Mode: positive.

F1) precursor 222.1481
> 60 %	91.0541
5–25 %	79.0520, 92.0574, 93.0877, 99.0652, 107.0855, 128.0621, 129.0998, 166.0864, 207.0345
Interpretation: Assigned ions: 166.0864 C9H12NO2+, 107.0855 C8H11+, 91.0541 C7H7+. Composition C13H20NO2+; not identified further. It comes off at 14.6 min.

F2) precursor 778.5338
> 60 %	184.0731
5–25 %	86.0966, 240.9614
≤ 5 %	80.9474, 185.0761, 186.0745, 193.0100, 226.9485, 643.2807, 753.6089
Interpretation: PC 36:6, C44H76NO8P, [M+H]+; phosphatidylcholine by its class-specific fragments. It comes off at 14.9 min.

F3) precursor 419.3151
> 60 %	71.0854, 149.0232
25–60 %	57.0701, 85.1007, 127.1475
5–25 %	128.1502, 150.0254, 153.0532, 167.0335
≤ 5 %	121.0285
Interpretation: Peaks explained: 149.0232 C8H5O3+, 71.0854 C5H11+. Formula C26H42O4 ([M+H]+), rings plus double bonds: 6. No structure assigned. It comes off at 15.0 min.

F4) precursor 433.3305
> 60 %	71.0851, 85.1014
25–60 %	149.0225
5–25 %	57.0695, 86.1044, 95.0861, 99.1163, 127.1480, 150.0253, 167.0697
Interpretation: Assigned ions: 149.0225 C8H5O3+, 85.1014 C6H13+, 71.0851 C5H11+, 57.0695 C4H9+. C27H45O4+; most likely C27H44O4 as [M+H]+. No structure assigned. Likely class: Benzene and substituted derivatives. It comes off at 15.3 min.
Candidates for C27H44O4 [M+H]+, with the chance of each: CC(CCCOC(=O)c1ccccc1C(=O)OCCC(C)CC(C)(C)C)CC(C)(C)C (in silico) 0.07 | CC(C)CCCCCCCOC(=O)c1ccccc1C(=O)OCCCCCCC(C)C 0.07 | 2-(17-methyloctadecoxycarbonyl)benzoic acid, CC(C)CCCCCCCCCCCCCCCCOC(=O)c1ccccc1C(=O)O 0.05 | CCCOC(=O)c1ccccc1C(=O)OCCCCCCCCCCCCCC(C)C 0.05 | 2-O-decyl 1-O-nonyl benzene-1,2-dicarboxylate, CCCCCCCCCCOC(=O)c1ccccc1C(=O)OCCCCCCCCC 0.04 | other 0.72

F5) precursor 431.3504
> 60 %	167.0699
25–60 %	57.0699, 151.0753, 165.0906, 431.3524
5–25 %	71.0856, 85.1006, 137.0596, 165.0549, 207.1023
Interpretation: Ion formula probably C28H47O3+. It comes off at 15.5 min.

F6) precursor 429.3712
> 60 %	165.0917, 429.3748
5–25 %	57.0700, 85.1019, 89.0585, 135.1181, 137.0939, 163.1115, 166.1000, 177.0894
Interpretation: Fragment formulas: 165.0917 C10H13O2+, 163.1115 C11H15O+. Composition C29H49O2+; not identified further. It comes off at 16.0 min.

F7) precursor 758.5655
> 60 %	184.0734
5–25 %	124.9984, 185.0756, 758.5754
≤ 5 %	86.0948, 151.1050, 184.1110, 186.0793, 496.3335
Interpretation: Main product ions: 184.0734 C5H15NO4P+, 124.9984 C2H6O4P+. Lipid: PC 34:2 (C42H80NO8P, [M+H]+). Sum composition; the individual chains are not resolved. It comes off at 16.4 min.

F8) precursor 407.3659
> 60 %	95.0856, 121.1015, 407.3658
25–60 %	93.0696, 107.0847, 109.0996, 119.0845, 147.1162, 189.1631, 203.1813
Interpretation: Fragments: 189.1631 C14H21+, 121.1015 C9H13+, 95.0856 C7H11+. Composition C30H47+; not identified further. It comes off at 16.7 min.

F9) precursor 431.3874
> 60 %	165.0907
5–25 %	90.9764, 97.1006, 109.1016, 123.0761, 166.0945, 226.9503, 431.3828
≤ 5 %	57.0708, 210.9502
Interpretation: Composition C29H51O2+; not identified further. It comes off at 16.8 min.

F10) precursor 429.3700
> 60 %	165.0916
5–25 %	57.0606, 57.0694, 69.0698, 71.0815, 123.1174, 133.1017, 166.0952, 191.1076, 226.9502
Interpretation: Composition C29H49O2+; not identified further. It comes off at 17.0 min.

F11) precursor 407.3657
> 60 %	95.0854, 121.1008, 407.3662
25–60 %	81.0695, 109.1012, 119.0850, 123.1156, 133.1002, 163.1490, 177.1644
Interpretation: Fragments: 121.1008 C9H13+, 95.0854 C7H11+. Composition C30H47+; not identified further. It comes off at 17.1 min.

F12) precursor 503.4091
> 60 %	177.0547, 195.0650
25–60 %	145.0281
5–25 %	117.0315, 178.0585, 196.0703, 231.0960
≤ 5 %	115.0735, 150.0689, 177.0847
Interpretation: Not annotated. It comes off at 17.3 min.

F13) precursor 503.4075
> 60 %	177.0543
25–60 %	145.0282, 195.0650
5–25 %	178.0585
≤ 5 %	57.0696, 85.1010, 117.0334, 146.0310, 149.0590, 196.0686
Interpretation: Composition C32H55O4+; not identified further. Likely class: Cinnamic acids and derivatives. It comes off at 17.4 min.

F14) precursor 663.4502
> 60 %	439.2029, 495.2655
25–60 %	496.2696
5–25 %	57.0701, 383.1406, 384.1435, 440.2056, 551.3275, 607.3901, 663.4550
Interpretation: [M+H]+ of Tris(2,4-di-tert-butylphenyl)phosphate (C42H63O4P); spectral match. CC(C)(C)c1ccc(OP(=O)(Oc2ccc(C(C)(C)C)cc2C(C)(C)C)Oc2ccc(C(C)(C)C)cc2C(C)(C)C)c(C(C)(C)C)c1. It comes off at 17.8 min.

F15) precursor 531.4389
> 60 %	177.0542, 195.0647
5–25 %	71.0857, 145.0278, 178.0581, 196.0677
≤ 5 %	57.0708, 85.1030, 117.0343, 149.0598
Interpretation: Composition C34H59O4+; not identified further. Likely class: Cinnamic acids and derivatives. It comes off at 18.1 min.

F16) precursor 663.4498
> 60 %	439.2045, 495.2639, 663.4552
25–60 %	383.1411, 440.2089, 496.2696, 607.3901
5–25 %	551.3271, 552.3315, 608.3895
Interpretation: Fragments: 495.2639 C30H40O4P+, 439.2045 C26H32O4P+. Tentative: Tris(2,4-di-tert-butylphenyl)phosphate (C42H63O4P, [M+H]+), CC(C)(C)c1ccc(OP(=O)(Oc2ccc(C(C)(C)C)cc2C(C)(C)C)Oc2ccc(C(C)(C)C)cc2C(C)(C)C)c(C(C)(C)C)c1, or a close isomer. It comes off at 18.4 min.

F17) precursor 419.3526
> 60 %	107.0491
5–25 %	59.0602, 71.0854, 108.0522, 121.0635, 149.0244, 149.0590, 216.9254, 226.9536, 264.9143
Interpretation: C27H47O3+; most likely C27H46O3 as [M+H]+. No structure assigned. Likely class: Fatty Acyls. It comes off at 19.7 min.
Candidates for C27H46O3 [M+H]+, with the chance of each: octadecyl 3-(4-hydroxyphenyl)propanoate, CCCCCCCCCCCCCCCCCCOC(=O)CCc1ccc(O)cc1 0.16 | other 0.84

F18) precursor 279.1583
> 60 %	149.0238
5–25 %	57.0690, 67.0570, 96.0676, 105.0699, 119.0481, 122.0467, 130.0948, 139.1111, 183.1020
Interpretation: C16H23O4+; most likely C16H22O4 as [M+H]+. No structure assigned. Likely class: Benzene and substituted derivatives. It comes off at 20.3 min.
Candidates for C16H22O4 [M+H]+, with the chance of each: Dibutyl phthalate, CCCCOC(=O)c1ccccc1C(=O)OCCCC 0.26 | Octyl hydrogen phthalate, CCCCCCCCOC(=O)c1ccccc1C(=O)O 0.07 | Diisobutyl phthalate, CC(C)COC(=O)c1ccccc1C(=O)OCC(C)C 0.06 | O=C1CCC2(CC1)OOC1(O2)C2CC3CC(C2)CC1C3 0.04 | Butyl isobutyl phthalate, CCCCOC(=O)c1ccccc1C(=O)OCC(C)C 0.04 | other 0.53

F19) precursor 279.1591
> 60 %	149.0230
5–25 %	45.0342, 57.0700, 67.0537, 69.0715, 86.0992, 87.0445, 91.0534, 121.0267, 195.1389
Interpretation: Assigned ions: 195.1389 C12H19O2+, 149.0230 C8H5O3+, 91.0534 C7H7+, 57.0700 C4H9+. C16H23O4+; most likely C16H22O4 as [M+H]+. No structure assigned. It comes off at 20.7 min.
Candidates for C16H22O4 [M+H]+, with the chance of each: Dibutyl phthalate, CCCCOC(=O)c1ccccc1C(=O)OCCCC 0.22 | Diisobutyl phthalate, CC(C)COC(=O)c1ccccc1C(=O)OCC(C)C 0.06 | O=C1CCC2(CC1)OOC1(O2)C2CC3CC(C2)CC1C3 0.06 | CC(=O)OCc1c(C)c(C)c(C)c(C)c1COC(C)=O 0.05 | Di-tert-butyl phthalate, CC(C)(C)OC(=O)c1ccccc1C(=O)OC(C)(C)C 0.04 | other 0.57

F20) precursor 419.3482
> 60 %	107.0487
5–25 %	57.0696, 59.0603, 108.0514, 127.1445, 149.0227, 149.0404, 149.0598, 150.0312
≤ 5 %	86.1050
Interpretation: C27H47O3+; most likely C27H46O3 as [M+H]+. No structure assigned. It comes off at 22.7 min.
Candidates for C27H46O3 [M+H]+, with the chance of each: octadecyl 3-(4-hydroxyphenyl)propanoate, CCCCCCCCCCCCCCCCCCOC(=O)CCc1ccc(O)cc1 0.34 | 3-(4-octadecoxyphenyl)propanoic acid, CCCCCCCCCCCCCCCCCCOc1ccc(CCC(=O)O)cc1 0.04 | other 0.62

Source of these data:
Source: Nepenthes x ventrata
Instrument: Bruker Daltonics maXis series
Extract: non-polar (MTBE)
Method: diluted 1:10 injection, positive mode
Time: 72 h
Treatment: fed Drosophila melanogaster
Material: leaf blade
Study: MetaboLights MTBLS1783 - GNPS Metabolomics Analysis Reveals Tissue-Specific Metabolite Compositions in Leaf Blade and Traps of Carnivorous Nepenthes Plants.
